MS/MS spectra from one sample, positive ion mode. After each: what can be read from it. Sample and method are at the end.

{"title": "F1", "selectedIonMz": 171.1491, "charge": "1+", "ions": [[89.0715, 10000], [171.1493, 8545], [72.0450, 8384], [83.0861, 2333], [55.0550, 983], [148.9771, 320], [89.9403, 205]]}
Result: Ion C9H19N2O+, likely [M+H]+ of C9H18N2O; structure open. Elutes at 502 s.
Possible structures for C9H18N2O [M+H]+ (probability): 28% 3-Cyclohexyl-1,1-dimethylurea, CN(C)C(=O)NC1CCCCC1; 72% not listed
Peak formulas, by exact mass: m/z 55.0550 C4H7+; m/z 72.0450 C3H6NO+ (C6H13N lost); m/z 83.0861 C6H11+ (C3H8N2O lost); m/z 89.0715 C3H9N2O+ (C6H10 lost); m/z 171.1493 precursor

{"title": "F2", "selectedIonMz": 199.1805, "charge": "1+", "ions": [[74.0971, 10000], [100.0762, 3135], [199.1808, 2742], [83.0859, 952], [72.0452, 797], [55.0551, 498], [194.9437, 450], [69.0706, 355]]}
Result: Ion C11H23N2O+, likely [M+H]+ of C11H22N2O; structure open. Likely class: Organic carbonic acids and derivatives. Elutes at 501 s.
Possible structures for C11H22N2O [M+H]+ (probability): 20% 3-cyclohexyl-1,1-diethylurea, CCN(CC)C(=O)NC1CCCCC1; 80% not listed
Peak formulas, by exact mass: m/z 55.0551 C4H7+; m/z 72.0452 C3H6NO+; m/z 74.0971 C4H12N+; m/z 83.0859 C6H11+; m/z 100.0762 C5H10NO+ (C6H13N lost); m/z 199.1808 precursor

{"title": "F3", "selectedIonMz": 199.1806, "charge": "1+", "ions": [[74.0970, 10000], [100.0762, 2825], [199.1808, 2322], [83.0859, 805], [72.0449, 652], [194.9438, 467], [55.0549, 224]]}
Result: Ion C11H23N2O+, likely [M+H]+ of C11H22N2O; structure open. Likely class: Organic carbonic acids and derivatives. Elutes at 484 s.
Possible structures for C11H22N2O [M+H]+ (probability): 20% 3-cyclohexyl-1,1-diethylurea, CCN(CC)C(=O)NC1CCCCC1; 80% not listed
Peak formulas, by exact mass: m/z 72.0449 C3H6NO+; m/z 74.0970 C4H12N+; m/z 83.0859 C6H11+; m/z 100.0762 C5H10NO+ (C6H13N lost); m/z 199.1808 precursor

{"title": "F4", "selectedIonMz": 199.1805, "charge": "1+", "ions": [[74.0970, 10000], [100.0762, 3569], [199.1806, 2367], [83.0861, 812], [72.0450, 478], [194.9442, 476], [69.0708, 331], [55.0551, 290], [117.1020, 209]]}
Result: Ion C11H23N2O+, likely [M+H]+ of C11H22N2O; structure open. Likely class: Organic carbonic acids and derivatives. Elutes at 506 s.
Possible structures for C11H22N2O [M+H]+ (probability): 20% 3-cyclohexyl-1,1-diethylurea, CCN(CC)C(=O)NC1CCCCC1; 80% not listed
Peak formulas, by exact mass: m/z 72.0450 C3H6NO+; m/z 74.0970 C4H12N+; m/z 83.0861 C6H11+; m/z 100.0762 C5H10NO+ (C6H13N lost); m/z 199.1806 precursor

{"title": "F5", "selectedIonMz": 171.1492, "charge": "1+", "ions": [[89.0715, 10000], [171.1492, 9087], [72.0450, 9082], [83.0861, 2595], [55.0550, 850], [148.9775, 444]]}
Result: Ion C9H19N2O+, likely [M+H]+ of C9H18N2O; structure open. Elutes at 481 s.
Possible structures for C9H18N2O [M+H]+ (probability): 28% 3-Cyclohexyl-1,1-dimethylurea, CN(C)C(=O)NC1CCCCC1; 72% not listed
Peak formulas, by exact mass: m/z 55.0550 C4H7+; m/z 72.0450 C3H6NO+ (C6H13N lost); m/z 83.0861 C6H11+ (C3H8N2O lost); m/z 89.0715 C3H9N2O+ (C6H10 lost); m/z 171.1492 precursor

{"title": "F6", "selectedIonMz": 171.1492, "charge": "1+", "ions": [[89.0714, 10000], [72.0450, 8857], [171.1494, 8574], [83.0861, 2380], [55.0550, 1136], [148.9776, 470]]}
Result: Ion C9H19N2O+, likely [M+H]+ of C9H18N2O; structure open. Elutes at 486 s.
Possible structures for C9H18N2O [M+H]+ (probability): 28% 3-Cyclohexyl-1,1-dimethylurea, CN(C)C(=O)NC1CCCCC1; 72% not listed
Peak formulas, by exact mass: m/z 55.0550 C4H7+; m/z 72.0450 C3H6NO+ (C6H13N lost); m/z 83.0861 C6H11+ (C3H8N2O lost); m/z 89.0714 C3H9N2O+ (C6H10 lost); m/z 171.1494 precursor

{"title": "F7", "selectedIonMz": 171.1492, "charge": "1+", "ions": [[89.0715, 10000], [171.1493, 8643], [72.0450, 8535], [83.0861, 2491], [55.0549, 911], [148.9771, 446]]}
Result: Ion C9H19N2O+, likely [M+H]+ of C9H18N2O; structure open. Elutes at 497 s.
Possible structures for C9H18N2O [M+H]+ (probability): 28% 3-Cyclohexyl-1,1-dimethylurea, CN(C)C(=O)NC1CCCCC1; 72% not listed
Peak formulas, by exact mass: m/z 55.0549 C4H7+; m/z 72.0450 C3H6NO+ (C6H13N lost); m/z 83.0861 C6H11+ (C3H8N2O lost); m/z 89.0715 C3H9N2O+ (C6H10 lost); m/z 171.1493 precursor

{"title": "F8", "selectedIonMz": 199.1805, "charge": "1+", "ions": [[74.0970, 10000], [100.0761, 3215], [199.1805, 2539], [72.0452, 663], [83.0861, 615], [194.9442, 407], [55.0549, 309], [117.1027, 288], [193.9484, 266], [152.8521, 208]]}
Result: Ion C11H23N2O+, likely [M+H]+ of C11H22N2O; structure open. Likely class: Organic carbonic acids and derivatives. Elutes at 489 s.
Possible structures for C11H22N2O [M+H]+ (probability): 20% 3-cyclohexyl-1,1-diethylurea, CCN(CC)C(=O)NC1CCCCC1; 80% not listed
Peak formulas, by exact mass: m/z 72.0452 C3H6NO+; m/z 74.0970 C4H12N+; m/z 83.0861 C6H11+; m/z 100.0761 C5H10NO+ (C6H13N lost); m/z 199.1805 precursor

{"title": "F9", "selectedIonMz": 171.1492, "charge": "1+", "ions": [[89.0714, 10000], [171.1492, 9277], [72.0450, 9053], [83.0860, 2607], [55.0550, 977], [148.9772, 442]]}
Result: Ion C9H19N2O+, likely [M+H]+ of C9H18N2O; structure open. Elutes at 508 s.
Possible structures for C9H18N2O [M+H]+ (probability): 28% 3-Cyclohexyl-1,1-dimethylurea, CN(C)C(=O)NC1CCCCC1; 72% not listed
Peak formulas, by exact mass: m/z 55.0550 C4H7+; m/z 72.0450 C3H6NO+ (C6H13N lost); m/z 83.0860 C6H11+ (C3H8N2O lost); m/z 89.0714 C3H9N2O+ (C6H10 lost); m/z 171.1492 precursor

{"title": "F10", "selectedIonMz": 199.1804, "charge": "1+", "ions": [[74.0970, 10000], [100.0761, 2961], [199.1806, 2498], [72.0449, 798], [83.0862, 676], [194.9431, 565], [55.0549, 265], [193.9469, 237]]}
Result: Ion C11H23N2O+, likely [M+H]+ of C11H22N2O; structure open. Likely class: Organic carbonic acids and derivatives. Elutes at 495 s.
Possible structures for C11H22N2O [M+H]+ (probability): 20% 3-cyclohexyl-1,1-diethylurea, CCN(CC)C(=O)NC1CCCCC1; 80% not listed
Peak formulas, by exact mass: m/z 72.0449 C3H6NO+; m/z 74.0970 C4H12N+; m/z 83.0862 C6H11+; m/z 100.0761 C5H10NO+ (C6H13N lost); m/z 199.1806 precursor

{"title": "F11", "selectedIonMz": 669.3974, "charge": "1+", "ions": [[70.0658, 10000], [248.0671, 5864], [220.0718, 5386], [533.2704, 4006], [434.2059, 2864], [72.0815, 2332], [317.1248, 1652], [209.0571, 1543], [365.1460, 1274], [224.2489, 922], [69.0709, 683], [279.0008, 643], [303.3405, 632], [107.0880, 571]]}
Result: Unassigned. Elutes at 507 s.

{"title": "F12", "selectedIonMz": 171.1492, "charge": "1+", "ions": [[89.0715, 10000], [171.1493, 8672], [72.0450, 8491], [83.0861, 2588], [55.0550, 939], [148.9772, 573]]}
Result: Ion C9H19N2O+, likely [M+H]+ of C9H18N2O; structure open. Elutes at 492 s.
Possible structures for C9H18N2O [M+H]+ (probability): 28% 3-Cyclohexyl-1,1-dimethylurea, CN(C)C(=O)NC1CCCCC1; 72% not listed
Peak formulas, by exact mass: m/z 55.0550 C4H7+; m/z 72.0450 C3H6NO+ (C6H13N lost); m/z 83.0861 C6H11+ (C3H8N2O lost); m/z 89.0715 C3H9N2O+ (C6H10 lost); m/z 171.1493 precursor

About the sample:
Organism or sample type: Desmonostoc sp. PCC 7906
MS platform: Q Exactive HF
Preparation in this study: Supernatant SPE or methanol-water (4:1) cell pellet extraction; Kinetex C18 micro-flow column, positive ESI, data-dependent MS/MS on Q Exactive HF.
Extract: methanol-water (4:1)
Method: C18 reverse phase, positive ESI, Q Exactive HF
Material: cell pellet
Title: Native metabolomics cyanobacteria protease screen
